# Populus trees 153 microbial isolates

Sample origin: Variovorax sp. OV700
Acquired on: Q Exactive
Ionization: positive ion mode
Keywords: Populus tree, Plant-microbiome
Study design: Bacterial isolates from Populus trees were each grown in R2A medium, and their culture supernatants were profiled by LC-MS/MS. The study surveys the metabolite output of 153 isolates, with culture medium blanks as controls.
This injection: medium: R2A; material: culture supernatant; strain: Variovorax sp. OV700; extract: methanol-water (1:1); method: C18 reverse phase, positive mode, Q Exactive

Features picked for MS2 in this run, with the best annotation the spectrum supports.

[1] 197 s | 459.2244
mass=118.0864, height=8 C5H12NO2+
mass=156.0814, height=12 C11H10N+
mass=158.0967, height=100 C11H12N+
mass=159.0997, height=7
mass=185.1076, height=55 C12H13N2+
mass=196.0760, height=33 C13H10NO+
mass=200.0920, height=15 C9H14NO4+
mass=228.0870, height=17 C10H14NO5+
mass=229.1187, height=11 C10H17N2O4+
mass=257.1136, height=21 C11H17N2O5+
mass=285.1086, height=37 C12H17N2O6+
mass=314.1507, height=14 C17H20N3O3+
mass=325.1187, height=7 C18H17N2O4+
mass=342.1453, height=22 C18H20N3O4+
C23H31N4O6+; most likely C23H30N4O6 as [M+H]+. No structure assigned. Confidence 0.99.

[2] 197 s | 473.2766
mass=120.0809, height=34
mass=126.0551, height=15 C6H8NO2+
mass=167.1181, height=5 C9H15N2O+
mass=195.1131, height=12 C10H15N2O2+
mass=217.1339, height=27 C13H17N2O+
mass=229.1550, height=3 C11H21N2O3+
mass=245.1288, height=44 C14H17N2O2+
mass=263.1394, height=6 C14H19N2O3+
mass=279.1707, height=30 C15H23N2O3+
mass=342.1819, height=14 C19H24N3O3+
mass=360.1924, height=24 C19H26N3O4+
mass=376.2237, height=56 C20H30N3O4+ loss of C5H7NO
mass=377.2271, height=7
mass=473.2767, height=100 C25H37N4O5+ precursor
C25H37N4O5+; most likely C25H36N4O5 as [M+H]+. No structure assigned. Class: Polypeptides. Confidence 1.00.
Candidates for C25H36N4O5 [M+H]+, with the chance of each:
- CCC(C)C(NC(=O)C(Cc1ccccc1)NC(=O)C1CCCN1C(=O)C1CCCN1)C(=O)O (in silico) (0.06)
- CC(C)CC(NC(=O)C(Cc1ccccc1)NC(=O)C1CCCN1C(=O)C1CCCN1)C(=O)O (in silico) (0.05)
- not listed (0.89)

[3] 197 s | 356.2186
mass=129.0660, height=13 C5H9N2O2+
mass=132.1021, height=100 C6H14NO2+
mass=133.1054, height=3
mass=169.1338, height=2
mass=197.1287, height=84 C10H17N2O2+
mass=198.1321, height=5
mass=225.1237, height=6 C11H17N2O3+
C17H30N3O5+; most likely C17H29N3O5 as [M+H]+. No structure assigned. Confidence 0.91.

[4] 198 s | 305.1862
mass=112.1122, height=13 C7H14N+
mass=120.0809, height=3
mass=146.0966, height=16 C10H12N+
mass=192.1021, height=100 C11H14NO2+
mass=193.1056, height=6
mass=249.1237, height=3
mass=259.1811, height=3
mass=305.1864, height=16 C17H25N2O3+ precursor
C17H25N2O3+; most likely C17H24N2O3 as [M+H]+. No structure assigned. Class: Carboxylic acids and derivatives. Confidence 0.77.

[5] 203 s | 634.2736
mass=102.0551, height=16 C4H8NO2+
mass=120.0809, height=15
mass=129.1023, height=8
mass=130.0501, height=15 C5H8NO3+
mass=166.0864, height=12 C9H12NO2+
mass=197.1288, height=30 C10H17N2O2+
mass=199.0714, height=15 C8H11N2O4+
mass=217.0823, height=62 C8H13N2O5+
mass=225.1235, height=15 C11H17N2O3+
mass=228.0507, height=15 C9H10NO6+
mass=245.0772, height=100 C9H13N2O6+
mass=277.1186, height=9 C14H17N2O4+
mass=340.1869, height=8 C16H26N3O5+
mass=392.1457, height=9 C18H22N3O7+
C29H40N5O11+; most likely C29H39N5O11 as [M+H]+. No structure assigned. Confidence 0.99.

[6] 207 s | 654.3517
mass=120.0808, height=2
mass=136.0759, height=7 C8H10NO+
mass=197.1287, height=3
mass=229.1551, height=100 C11H21N2O3+
mass=230.1590, height=5
mass=299.1393, height=29 C17H19N2O3+
mass=300.1430, height=3
mass=327.1344, height=26 C18H19N2O4+
mass=328.1373, height=3
mass=328.2232, height=5 C16H30N3O4+
Composition C34H48N5O8+; not identified further. Class: Carboxylic acids and derivatives. Confidence 0.98.

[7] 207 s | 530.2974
mass=120.0809, height=9
mass=127.0867, height=10 C6H11N2O+
mass=155.0816, height=17 C7H11N2O2+
mass=217.1340, height=3
mass=229.1550, height=100 C11H21N2O3+
mass=230.1586, height=6
mass=245.1288, height=3
mass=274.1552, height=3
mass=284.1394, height=3
mass=302.1501, height=7 C16H20N3O3+
mass=371.2083, height=2
mass=376.2237, height=5 C20H30N3O4+
C27H40N5O6+; most likely C27H39N5O6 as [M+H]+. No structure assigned. Confidence 0.98.
Candidates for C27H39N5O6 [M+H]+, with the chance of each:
- CCC(C)C(NC(=O)C1CCCN1C(=O)C(Cc1ccccc1)NC(=O)C1CCCN1C(=O)CN)C(=O)O (0.49)
- CC(C)CC(NC(=O)C1CCCN1C(=O)C(Cc1ccccc1)NC(=O)C1CCCN1C(=O)CN)C(=O)O (0.21)
- not listed (0.30)

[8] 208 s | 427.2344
mass=144.0810, height=100 C10H10N+
mass=156.0814, height=8 C11H10N+
mass=170.0603, height=8 C11H8NO+
mass=171.0919, height=37 C11H11N2+
mass=198.0764, height=13 C9H12NO4+
mass=199.0869, height=46 C12H11N2O+
mass=227.0822, height=17 C13H11N2O2+
mass=240.1498, height=24 C15H18N3+
mass=268.1448, height=36 C16H18N3O+
mass=296.1399, height=76 C17H18N3O2+
mass=301.1550, height=9 C17H21N2O3+
mass=313.1551, height=39 C18H21N2O3+
mass=330.1817, height=53 C18H24N3O3+ loss of C5H7NO
mass=427.2342, height=23 C23H31N4O4+ precursor
C23H31N4O4+; most likely C23H30N4O4 as [M+H]+. No structure assigned. Confidence 0.98.

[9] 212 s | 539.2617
mass=141.1024, height=16 C7H13N2O+
mass=183.1243, height=23 C8H15N4O+
mass=215.1183, height=7 C13H15N2O+
mass=270.1241, height=8 C15H16N3O2+
mass=285.1714, height=12 C16H21N4O+
mass=330.1929, height=6 C17H24N5O2+
mass=339.1707, height=8 C20H23N2O3+
mass=346.1879, height=7 C17H24N5O3+
mass=348.2036, height=27 C17H26N5O3+
mass=436.2235, height=11 C25H30N3O4+
mass=478.2456, height=13 C26H32N5O4+ loss of CH3NO2
mass=495.2721, height=100 C26H35N6O4+ loss of CO2
mass=496.2753, height=16
mass=539.2618, height=19 C27H35N6O6+ precursor
C27H35N6O6+; most likely C27H34N6O6 as [M+H]+. No structure assigned. Confidence 0.95.

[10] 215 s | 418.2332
mass=112.0759, height=100 C6H10NO+
mass=120.0809, height=14
mass=130.0654, height=55 C9H8N+
mass=213.1391, height=23 C14H17N2+
mass=229.1554, height=13 C11H21N2O3+
mass=241.1340, height=12 C15H17N2O+
mass=259.1445, height=37 C15H19N2O2+
mass=269.1287, height=16 C16H17N2O2+
mass=271.1293, height=53 C12H19N2O5+
mass=279.1711, height=11 C15H23N2O3+
mass=287.1390, height=15 C16H19N2O3+
mass=333.9898, height=10
mass=400.1869, height=21
mass=418.2347, height=11 C22H32N3O5+ precursor
C22H32N3O5+; most likely C22H31N3O5 as [M+H]+. No structure assigned. Confidence 0.99.

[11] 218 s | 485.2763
mass=132.0809, height=20 C9H10N+
mass=201.1388, height=100 C13H17N2+
mass=202.1423, height=8
mass=229.1339, height=61 C14H17N2O+
mass=230.1372, height=5
mass=241.1550, height=21 C12H21N2O3+
mass=257.1287, height=74 C15H17N2O2+
mass=258.1323, height=7
mass=388.2236, height=5 C21H30N3O4+ loss of C5H7NO
C26H37N4O5+; most likely C26H36N4O5 as [M+H]+. No structure assigned. Confidence 0.95.

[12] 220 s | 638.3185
mass=120.0809, height=28
mass=166.0865, height=24 C9H12NO2+
mass=199.1078, height=14 C9H15N2O3+
mass=201.1235, height=15 C9H17N2O3+
mass=217.1339, height=52 C13H17N2O+
mass=227.1029, height=84 C10H15N2O4+
mass=245.1287, height=66 C14H17N2O2+
mass=265.1549, height=14 C14H21N2O3+
mass=326.1714, height=66 C15H24N3O5+
mass=374.1714, height=100 C19H24N3O5+
mass=445.2449, height=47 C23H33N4O5+
mass=473.2399, height=32 C24H33N4O6+
mass=491.2505, height=27 C24H35N4O7+
mass=638.3194, height=14 C33H44N5O8+ precursor
C33H44N5O8+; most likely C33H43N5O8 as [M+H]+. No structure assigned. Confidence 1.00.
Candidates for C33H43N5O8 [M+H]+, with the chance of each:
- CC(C)C(NC(=O)C(CCC(=O)O)NC(=O)C1CCCN1C(=O)C(N)Cc1ccccc1)C(=O)NC(Cc1ccccc1)C(=O)O (in silico) (0.22)
- not listed (0.78)

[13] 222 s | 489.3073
mass=120.0808, height=22
mass=183.1494, height=45 C10H19N2O+
mass=211.1443, height=64 C11H19N2O2+
mass=212.1478, height=5
mass=217.1338, height=78 C13H17N2O+
mass=218.1374, height=6
mass=245.1287, height=100 C14H17N2O2+
mass=245.1861, height=22 C12H25N2O3+
mass=246.1323, height=8
mass=342.2391, height=54 C17H32N3O4+
mass=343.2424, height=6
mass=358.2129, height=25 C20H28N3O3+
mass=376.2236, height=6 C20H30N3O4+
mass=489.3077, height=25 C26H41N4O5+ precursor
C26H41N4O5+; most likely C26H40N4O5 as [M+H]+. No structure assigned. Class: Polypeptides. Confidence 1.00.

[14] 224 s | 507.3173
mass=134.0965, height=100 C9H12N+
mass=135.0997, height=5
mass=187.1443, height=6 C9H19N2O2+
mass=190.1225, height=3
mass=215.1394, height=10 C10H19N2O3+
mass=235.1443, height=21 C13H19N2O2+
mass=245.1287, height=31 C14H17N2O2+
mass=245.1862, height=11 C12H25N2O3+
mass=246.1323, height=2
mass=263.1392, height=22 C14H19N2O3+
mass=264.1428, height=2
mass=358.2131, height=13 C20H28N3O3+
mass=376.2234, height=7 C20H30N3O4+
mass=507.3178, height=3 C26H43N4O6+ precursor
C26H43N4O6+; most likely C26H42N4O6 as [M+H]+. No structure assigned. Confidence 0.91.

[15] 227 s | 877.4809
mass=120.0810, height=1
mass=171.0766, height=2
mass=481.2426, height=2
mass=686.3869, height=6
mass=730.4130, height=5
mass=833.4539, height=63
mass=834.4566, height=17
mass=859.4710, height=3 C43H64N8NaO9+ loss of H2O
mass=877.4806, height=100 C43H66N8NaO10+ precursor
C43H66N8NaO10+; most likely C43H66N8O10 as [M+Na]+. No structure assigned. Confidence 0.96.

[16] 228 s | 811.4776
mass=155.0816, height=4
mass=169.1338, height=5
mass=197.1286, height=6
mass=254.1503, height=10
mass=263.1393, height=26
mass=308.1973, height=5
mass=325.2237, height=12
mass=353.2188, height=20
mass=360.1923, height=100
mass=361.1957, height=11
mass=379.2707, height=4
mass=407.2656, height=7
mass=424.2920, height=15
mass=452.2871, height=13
Unknown.

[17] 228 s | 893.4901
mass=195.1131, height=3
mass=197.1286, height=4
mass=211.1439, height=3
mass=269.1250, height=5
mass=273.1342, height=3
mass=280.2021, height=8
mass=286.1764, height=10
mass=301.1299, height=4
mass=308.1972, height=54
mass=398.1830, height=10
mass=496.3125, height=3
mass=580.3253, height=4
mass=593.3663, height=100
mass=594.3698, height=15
Unknown.

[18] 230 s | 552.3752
mass=120.0809, height=3
mass=136.0757, height=2
mass=183.1494, height=17 C10H19N2O+
mass=211.1443, height=40 C11H19N2O2+
mass=212.1476, height=2
mass=229.1550, height=100 C11H21N2O3+
mass=230.1585, height=7
mass=324.2286, height=12 C17H30N3O3+
mass=342.2392, height=8 C17H32N3O4+
mass=439.2917, height=3
mass=552.3754, height=7 C28H50N5O6+ precursor
C28H50N5O6+; most likely C28H49N5O6 as [M+H]+. No structure assigned. Confidence 0.97.
Candidates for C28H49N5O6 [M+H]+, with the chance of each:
- CC(C)CC(N)C(=O)N1CCCC1C(=O)NC(CC(C)C)C(=O)N1CCCC1C(=O)NC(CC(C)C)C(=O)O (0.33)
- CCC(C)C(N)C(=O)N1CCCC1C(=O)NC(C(=O)N1CCCC1C(=O)NC(C(=O)O)C(C)CC)C(C)CC (in silico) (0.10)
- not listed (0.57)

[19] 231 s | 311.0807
mass=108.0445, height=7 C6H6NO+
mass=155.0691, height=1
mass=156.0115, height=34 C6H6NO2S+ (*S(=O)(=O)c1ccc(N)cc1)
mass=156.0769, height=31 C6H10N3O2+ (*Nc1cc(OC)nc(OC)n1)
mass=157.0152, height=1
mass=157.0801, height=1
mass=218.0233, height=9 C6H8N3O4S+ (*S(=O)(=O)Nc1cc(OC)nc(OC)n1)
mass=230.0802, height=1
mass=245.1036, height=15 C12H13N4O2+ loss of H2O2S
mass=246.1073, height=1
mass=311.0811, height=100 C12H15N4O4S+ precursor
[M+H]+ of Sulfadimethoxine (C12H14N4O4S); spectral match. c1(NS(=O)(=O)c2ccc(N)cc2)cc(OC)nc(OC)n1 No standard was run, so an isomer is possible.

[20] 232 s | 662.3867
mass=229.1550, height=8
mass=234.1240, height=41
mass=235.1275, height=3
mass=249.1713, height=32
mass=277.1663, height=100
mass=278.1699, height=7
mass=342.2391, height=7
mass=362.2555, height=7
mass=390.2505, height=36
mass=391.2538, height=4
No confident match or formula.

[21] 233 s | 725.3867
mass=136.0759, height=8 C8H10NO+
mass=173.1287, height=11 C8H17N2O2+
mass=201.1236, height=57 C9H17N2O3+
mass=233.1286, height=5 C13H17N2O2+
mass=235.1442, height=5 C13H19N2O2+
mass=255.1706, height=16 C13H23N2O3+
mass=261.1236, height=8 C14H17N2O3+
mass=263.1394, height=100 C14H19N2O3+
mass=264.1431, height=7
mass=300.1922, height=70 C14H26N3O4+
mass=301.1959, height=6
mass=346.1767, height=4 C18H24N3O4+
mass=426.2028, height=18 C23H28N3O5+
mass=427.2058, height=3
C37H53N6O9+; most likely C37H52N6O9 as [M+H]+. No structure assigned. Confidence 0.98.
Candidates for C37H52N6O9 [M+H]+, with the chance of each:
- CC(C)CC(NC(=O)C(N)CO)C(=O)NC(C(=O)NC(Cc1ccc(O)cc1)C(=O)N1CCCC1C(=O)NC(Cc1ccccc1)C(=O)O)C(C)C (in silico) (0.10)
- not listed (0.90)

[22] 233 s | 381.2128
mass=110.0714, height=33 C5H8N3+
mass=120.0811, height=3
mass=194.1292, height=3
mass=209.0787, height=2
mass=222.1240, height=100 C11H16N3O2+
mass=223.0540, height=3
mass=223.1277, height=6
mass=250.1189, height=70 C12H16N3O3+
mass=251.1234, height=4
mass=268.1295, height=24 C12H18N3O4+
mass=335.2083, height=4
mass=363.2027, height=3
mass=381.2136, height=40 C18H29N4O5+ precursor
C18H29N4O5+; most likely C18H28N4O5 as [M+H]+. No structure assigned. Confidence 0.99.

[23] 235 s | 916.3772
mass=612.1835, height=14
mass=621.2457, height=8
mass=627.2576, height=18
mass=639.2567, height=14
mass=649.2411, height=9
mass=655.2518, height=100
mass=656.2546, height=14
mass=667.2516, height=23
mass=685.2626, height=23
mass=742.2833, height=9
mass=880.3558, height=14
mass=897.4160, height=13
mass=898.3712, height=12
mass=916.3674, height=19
No confident match or formula.

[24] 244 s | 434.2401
mass=112.0870, height=6 C5H10N3+
mass=115.0867, height=3 C5H11N2O+
mass=116.0708, height=5 C5H10NO2+
mass=120.0810, height=8
mass=123.0806, height=1 C8H11O+
mass=158.0927, height=27 C6H12N3O2+
mass=175.1193, height=10 C6H15N4O2+
mass=232.1338, height=7 C14H18NO2+
mass=260.1289, height=1
mass=287.1723, height=1 C12H23N4O4+
mass=400.1870, height=1
mass=416.2301, height=1 C21H30N5O4+ loss of H2O
mass=417.2136, height=1 C21H29N4O5+ loss of NH3
mass=434.2404, height=100 C21H32N5O5+ precursor
C21H32N5O5+; most likely C21H31N5O5 as [M+H]+. No structure assigned. Confidence 0.98.

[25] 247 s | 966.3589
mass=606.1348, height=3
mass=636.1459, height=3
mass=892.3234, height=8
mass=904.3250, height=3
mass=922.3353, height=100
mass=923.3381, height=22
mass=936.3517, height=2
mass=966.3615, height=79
No annotation.

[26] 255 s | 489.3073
mass=120.0808, height=28
mass=183.1495, height=45 C10H19N2O+
mass=191.1033, height=6 C7H15N2O4+
mass=211.1444, height=65 C11H19N2O2+
mass=217.1340, height=100 C13H17N2O+
mass=218.1372, height=8
mass=245.1289, height=99 C14H17N2O2+
mass=245.1864, height=36 C12H25N2O3+
mass=246.1322, height=9
mass=342.2393, height=79 C17H32N3O4+
mass=343.2434, height=10
mass=358.2133, height=22 C20H28N3O3+
mass=376.2235, height=9 C20H30N3O4+
mass=489.3087, height=43 C26H41N4O5+ precursor
C26H41N4O5+; most likely C26H40N4O5 as [M+H]+. No structure assigned. Confidence 1.00.

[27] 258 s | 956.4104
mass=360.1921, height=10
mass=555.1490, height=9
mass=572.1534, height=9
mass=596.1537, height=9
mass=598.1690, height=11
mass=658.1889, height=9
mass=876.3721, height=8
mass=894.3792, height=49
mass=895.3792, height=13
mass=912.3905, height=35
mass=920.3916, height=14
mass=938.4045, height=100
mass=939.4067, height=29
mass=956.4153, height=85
Unknown.

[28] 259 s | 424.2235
mass=105.0700, height=3
mass=120.0810, height=46
mass=121.0843, height=2
mass=132.0809, height=84 C9H10N+
mass=133.0842, height=5
mass=134.0966, height=25 C9H12N+
mass=222.1280, height=9 C16H16N+
mass=251.1546, height=51 C17H19N2+
mass=252.1581, height=7
mass=277.1551, height=22 C15H21N2O3+
mass=278.1585, height=2
mass=279.1496, height=100 C18H19N2O+
mass=280.1530, height=13
mass=307.1444, height=11 C19H19N2O2+
C24H30N3O4+; most likely C24H29N3O4 as [M+H]+. No structure assigned. Class: Carboxylic acids and derivatives. Confidence 0.85.

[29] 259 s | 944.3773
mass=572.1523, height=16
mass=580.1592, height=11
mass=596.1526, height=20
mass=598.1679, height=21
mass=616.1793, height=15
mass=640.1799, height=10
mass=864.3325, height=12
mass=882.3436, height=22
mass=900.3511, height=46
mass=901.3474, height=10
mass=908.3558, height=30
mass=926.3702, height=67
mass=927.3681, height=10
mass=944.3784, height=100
No annotation.

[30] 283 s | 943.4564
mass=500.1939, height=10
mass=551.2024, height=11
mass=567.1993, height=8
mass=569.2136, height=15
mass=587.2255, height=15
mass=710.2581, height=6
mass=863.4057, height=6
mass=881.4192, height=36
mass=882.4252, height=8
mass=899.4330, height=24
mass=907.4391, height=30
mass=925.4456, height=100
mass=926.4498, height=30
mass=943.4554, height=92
Unassigned.

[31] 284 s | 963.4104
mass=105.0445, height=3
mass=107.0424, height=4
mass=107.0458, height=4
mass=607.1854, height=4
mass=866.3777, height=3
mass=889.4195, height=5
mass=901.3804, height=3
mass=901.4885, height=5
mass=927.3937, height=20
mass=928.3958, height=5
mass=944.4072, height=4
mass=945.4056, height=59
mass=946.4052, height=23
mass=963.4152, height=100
Unassigned.

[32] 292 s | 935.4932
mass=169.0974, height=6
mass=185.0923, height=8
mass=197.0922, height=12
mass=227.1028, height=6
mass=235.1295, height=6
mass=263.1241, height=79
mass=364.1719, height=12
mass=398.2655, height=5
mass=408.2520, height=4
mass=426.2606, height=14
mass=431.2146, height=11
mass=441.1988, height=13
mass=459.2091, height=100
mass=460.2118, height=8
No annotation.

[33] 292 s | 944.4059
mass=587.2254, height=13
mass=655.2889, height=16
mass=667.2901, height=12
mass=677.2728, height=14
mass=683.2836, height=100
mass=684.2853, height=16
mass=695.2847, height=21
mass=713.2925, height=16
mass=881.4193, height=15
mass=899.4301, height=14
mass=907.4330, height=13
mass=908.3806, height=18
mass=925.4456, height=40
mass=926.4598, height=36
Unknown.
